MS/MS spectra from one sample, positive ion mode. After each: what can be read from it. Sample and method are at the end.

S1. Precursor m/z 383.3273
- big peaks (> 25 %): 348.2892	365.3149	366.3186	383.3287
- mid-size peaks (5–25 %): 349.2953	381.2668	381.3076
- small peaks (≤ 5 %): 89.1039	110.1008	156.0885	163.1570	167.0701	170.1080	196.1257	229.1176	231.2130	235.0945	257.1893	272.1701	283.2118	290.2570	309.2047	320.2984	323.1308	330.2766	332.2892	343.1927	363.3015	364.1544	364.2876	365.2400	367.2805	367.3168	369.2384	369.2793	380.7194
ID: C22H43N2O3+; most likely C22H42N2O3 as [M+H]+. No structure assigned. RT = 5.3 min.
Assigned peaks: 348.2892: C22H38NO2+ (H2O + NH3 lost); 365.3149: C22H41N2O2+ (H2O lost); 383.3287: C22H43N2O3+ precursor

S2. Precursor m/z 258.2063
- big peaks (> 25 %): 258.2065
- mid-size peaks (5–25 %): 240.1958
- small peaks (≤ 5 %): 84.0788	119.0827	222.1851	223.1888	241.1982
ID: C14H28NO3+; most likely C14H27NO3 as [M+H]+. No structure assigned. RT = 2.7 min.
Assigned peaks: 222.1851: C14H24NO+ (2 H2O lost); 240.1958: C14H26NO2+ (H2O lost); 258.2065: C14H28NO3+ precursor
Candidates for C14H27NO3 [M+H]+, with the chance of each: CC1NC(CCCCCCCC(=O)O)CCC1O: 21%; other: 79%

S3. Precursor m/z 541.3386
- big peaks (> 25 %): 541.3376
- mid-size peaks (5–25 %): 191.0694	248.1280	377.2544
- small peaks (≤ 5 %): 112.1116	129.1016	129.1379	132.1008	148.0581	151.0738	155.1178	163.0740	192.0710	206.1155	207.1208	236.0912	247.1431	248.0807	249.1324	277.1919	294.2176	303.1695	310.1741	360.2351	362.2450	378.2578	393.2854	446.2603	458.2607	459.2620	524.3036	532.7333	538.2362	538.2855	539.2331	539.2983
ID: C30H45N4O5+; most likely C30H44N4O5 as [M+H]+. No structure assigned. RT = 2.6 min.
Assigned peaks: 112.1116: C7H14N+; 129.1016: C6H13N2O+; 129.1379: C7H17N2+; 132.1008: C6H14NO2+; 151.0738: C7H9N3O+•; 155.1178: C8H15N2O+; 163.0740: C10H11O2+; 191.0694: C11H11O3+; 206.1155: C10H14N4O+•; 236.0912: C12H14NO4+; 247.1431: C14H19N2O2+; 248.0807: C15H10N3O+; 248.1280: C14H18NO3+; 294.2176: C16H28N3O2+; 303.1695: C17H23N2O3+; 310.1741: C15H24N3O4+; 377.2544: C20H33N4O3+; 393.2854: C21H37N4O3+; 541.3376: C30H45N4O5+ precursor

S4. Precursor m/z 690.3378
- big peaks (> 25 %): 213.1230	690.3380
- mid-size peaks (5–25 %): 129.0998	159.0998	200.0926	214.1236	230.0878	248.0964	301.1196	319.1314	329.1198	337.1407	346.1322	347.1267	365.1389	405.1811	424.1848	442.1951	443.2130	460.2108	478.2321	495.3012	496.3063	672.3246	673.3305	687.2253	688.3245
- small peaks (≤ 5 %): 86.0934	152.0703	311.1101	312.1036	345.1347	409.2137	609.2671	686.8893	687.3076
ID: Ion C37H43F3N7O3+; neutral C37H42F3N7O3, RDBE 19; structure open. RT = 2.6 min.
Assigned peaks: 213.1230: C10H17N2O3+; 248.0964: C5H13F3N5O3+; 672.3246: C37H41F3N7O2+ (H2O lost); 690.3380: C37H43F3N7O3+ precursor

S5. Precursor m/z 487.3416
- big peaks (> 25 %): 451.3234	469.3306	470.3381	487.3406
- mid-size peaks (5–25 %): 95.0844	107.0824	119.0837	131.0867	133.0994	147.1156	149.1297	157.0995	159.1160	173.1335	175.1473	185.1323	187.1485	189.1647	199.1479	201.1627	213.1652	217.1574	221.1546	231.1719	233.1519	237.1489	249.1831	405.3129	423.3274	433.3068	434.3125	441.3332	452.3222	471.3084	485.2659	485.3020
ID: Composition C30H47O5+; not identified further. RT = 5.0 min.
Assigned peaks: 95.0844: C7H11+; 147.1156: C11H15+; 159.1160: C12H15+; 175.1473: C13H19+; 185.1323: C14H17+; 187.1485: C14H19+; 199.1479: C15H19+; 201.1627: C15H21+; 217.1574: C15H21O+; 233.1519: C15H21O2+; 237.1489: C14H21O3+; 249.1831: C16H25O2+; 405.3129: C29H41O+ (CH6O4 lost); 433.3068: C30H41O2+ (3 H2O lost); 441.3332: C29H45O3+ (CH2O2 lost); 469.3306: C30H45O4+ (H2O lost); 470.3381: C30H46O4+•; 471.3084: C29H43O5+ (CH4 lost); 487.3406: C30H47O5+ precursor

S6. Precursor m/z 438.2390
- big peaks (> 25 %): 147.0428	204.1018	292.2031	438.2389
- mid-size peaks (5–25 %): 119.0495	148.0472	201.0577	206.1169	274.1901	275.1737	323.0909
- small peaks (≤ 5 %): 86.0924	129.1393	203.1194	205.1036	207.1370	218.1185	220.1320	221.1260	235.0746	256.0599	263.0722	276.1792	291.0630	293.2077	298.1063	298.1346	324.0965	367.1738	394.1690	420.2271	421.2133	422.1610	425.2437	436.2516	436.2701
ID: Formula C25H31N3O4, ion [M+H]+. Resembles Dicoumaroyl Spermidine (c1cc(C=CC(=O)NCCCNCCCCNC(=O)C=Cc2ccc(O)cc2)ccc1O) but not peak for peak; possibly an isomer. Class: Benzenoids > Benzene and substituted derivatives. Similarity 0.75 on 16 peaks. RT = 3.0 min.
Assigned peaks: 119.0495: C8H7O+; 147.0428: C9H7O2+; 204.1018: C12H14NO2+; 274.1901: C16H24N3O+; 275.1737: C16H23N2O2+; 292.2031: C18H28O3+•; 420.2271: C25H30N3O3+ (H2O lost); 438.2389: C25H32N3O4+ precursor

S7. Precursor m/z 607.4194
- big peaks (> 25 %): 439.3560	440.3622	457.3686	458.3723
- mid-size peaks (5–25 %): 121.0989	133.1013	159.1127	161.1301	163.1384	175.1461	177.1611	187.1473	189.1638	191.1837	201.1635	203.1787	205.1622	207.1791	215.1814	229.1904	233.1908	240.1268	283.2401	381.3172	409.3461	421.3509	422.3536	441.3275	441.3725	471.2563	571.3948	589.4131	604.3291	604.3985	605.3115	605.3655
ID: C35H59O8+; most likely C35H58O8 as [M+H]+. No structure assigned. Class: Prenol lipids. RT = 6.0 min.
Assigned peaks: 133.1013: C10H13+; 187.1473: C14H19+; 189.1638: C14H21+; 201.1635: C15H21+; 203.1787: C15H23+; 283.2401: C21H31+; 409.3461: C29H45O+; 421.3509: C23H49O6+; 422.3536: C30H46O+•; 439.3560: C30H47O2+; 441.3725: C30H49O2+; 457.3686: C30H49O3+; 571.3948: C35H55O6+ (2 H2O lost)

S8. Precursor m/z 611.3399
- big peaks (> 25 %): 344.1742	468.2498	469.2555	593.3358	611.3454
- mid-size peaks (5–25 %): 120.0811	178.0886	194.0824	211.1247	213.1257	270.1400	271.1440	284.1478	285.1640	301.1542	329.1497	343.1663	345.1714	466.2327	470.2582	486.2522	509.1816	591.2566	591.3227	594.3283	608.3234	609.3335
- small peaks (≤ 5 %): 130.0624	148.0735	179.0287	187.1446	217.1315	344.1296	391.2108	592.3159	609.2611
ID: C33H47N4O7+; most likely C33H46N4O7 as [M+H]+. No structure assigned. RT = 3.9 min.
Assigned peaks: 120.0811: C8H10N+; 179.0287: C4H7N2O6+; 194.0824: C13H10N2+•; 271.1440: C16H19N2O2+; 284.1478: C14H22NO5+; 301.1542: C17H21N2O3+; 329.1497: C18H21N2O4+; 343.1663: C22H21N3O+•; 344.1742: C22H22N3O+; 466.2327: C26H32N3O5+; 611.3454: C33H47N4O7+ precursor

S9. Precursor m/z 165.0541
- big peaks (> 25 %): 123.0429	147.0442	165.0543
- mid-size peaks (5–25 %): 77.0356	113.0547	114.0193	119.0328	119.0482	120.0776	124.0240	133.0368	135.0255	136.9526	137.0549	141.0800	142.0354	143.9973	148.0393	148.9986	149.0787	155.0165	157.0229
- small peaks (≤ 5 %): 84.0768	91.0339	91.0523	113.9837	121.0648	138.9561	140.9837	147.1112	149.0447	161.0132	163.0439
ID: Composition C9H9O3+; not identified further. RT = 0.6 min.
Assigned peaks: 119.0482: C8H7O+ (CH2O2 lost); 121.0648: C8H9O+ (CO2 lost); 123.0429: C7H7O2+ (C2H2O lost); 147.0442: C9H7O2+ (H2O lost); 165.0543: C9H9O3+ precursor

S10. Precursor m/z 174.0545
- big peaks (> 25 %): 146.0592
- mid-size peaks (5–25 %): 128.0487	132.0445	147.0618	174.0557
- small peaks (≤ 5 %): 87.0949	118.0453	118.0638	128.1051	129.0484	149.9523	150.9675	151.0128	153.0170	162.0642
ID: Composition C10H8NO2+; not identified further. RT = 2.6 min.
Assigned peaks: 128.0487: C9H6N+ (CH2O2 lost); 132.0445: C8H6NO+ (C2H2O lost); 146.0592: C9H8NO+ (CO lost); 174.0557: C10H8NO2+ precursor
Candidates, with the chance of each: N-Phenylmaleimide, O=C1C=CC(=O)N1c1ccccc1 as [M+H]+: 9%; (2-oxo-2,3-dihydro-1H-indol-3-yl)acetic acid, O=C(O)CC1C(O)=Nc2ccccc21 as [M+H-H2O]+: 6%; other: 85%

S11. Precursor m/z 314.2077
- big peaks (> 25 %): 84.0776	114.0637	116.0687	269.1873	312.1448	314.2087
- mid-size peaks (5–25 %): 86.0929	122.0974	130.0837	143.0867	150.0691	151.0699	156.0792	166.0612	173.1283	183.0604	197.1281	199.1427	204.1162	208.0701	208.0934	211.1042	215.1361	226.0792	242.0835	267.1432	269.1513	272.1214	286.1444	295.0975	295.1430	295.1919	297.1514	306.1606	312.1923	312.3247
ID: Not annotated. RT = 2.1 min

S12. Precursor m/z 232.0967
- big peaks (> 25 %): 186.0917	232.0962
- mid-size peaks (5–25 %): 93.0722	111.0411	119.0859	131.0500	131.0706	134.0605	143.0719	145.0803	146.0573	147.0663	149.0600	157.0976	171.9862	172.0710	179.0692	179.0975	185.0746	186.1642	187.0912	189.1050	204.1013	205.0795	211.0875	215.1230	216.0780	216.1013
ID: Composition C13H14NO3+; not identified further. RT = 3.0 min.
Assigned peaks: 119.0859: C9H11+; 134.0605: C8H8NO+ (C5H6O2 lost); 143.0719: C10H9N+•; 149.0600: C9H9O2+ (C4H5NO lost); 179.0692: C10H11O3+ (C3H3N lost); 186.0917: C12H12NO+ (CH2O2 lost); 204.1013: C12H14NO2+ (CO lost); 232.0962: C13H14NO3+ precursor

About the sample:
Species: Mus musculus
Mass spectrometer: maXis
Preparation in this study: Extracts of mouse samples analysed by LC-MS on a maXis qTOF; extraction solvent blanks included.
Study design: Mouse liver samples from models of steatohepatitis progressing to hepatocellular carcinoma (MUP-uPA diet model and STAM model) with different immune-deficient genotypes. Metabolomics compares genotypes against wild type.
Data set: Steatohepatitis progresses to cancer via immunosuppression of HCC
